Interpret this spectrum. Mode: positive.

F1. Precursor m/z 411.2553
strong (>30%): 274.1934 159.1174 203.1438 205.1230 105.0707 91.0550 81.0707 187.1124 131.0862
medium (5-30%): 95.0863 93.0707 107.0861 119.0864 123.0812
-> Formula only (level 4): C26H34O4, [M+H]+. Eluted at 6.9 min.
Peak formulas, by exact mass: 81.0707 C6H9+ | 91.0550 C7H7+ | 93.0707 C7H9+ | 95.0863 C7H11+ | 105.0707 C8H9+ | 107.0861 C8H11+ | 119.0864 C9H11+ | 123.0812 C8H11O+ | 131.0862 C10H11+ | 159.1174 C12H15+ | 187.1124 C13H15O+ | 203.1438 C14H19O+ | 205.1230 C13H17O2+ | 274.1934 C18H26O2+•

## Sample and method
Species: Epicoccum nigrum
Instrument: Q Exactive
Preparation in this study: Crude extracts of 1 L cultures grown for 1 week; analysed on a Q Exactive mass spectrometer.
Time: 1 week
Setting: dark
Strain: cf0051
Material: crude extract of culture
Dataset: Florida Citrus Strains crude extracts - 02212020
Tags: citrus
Repository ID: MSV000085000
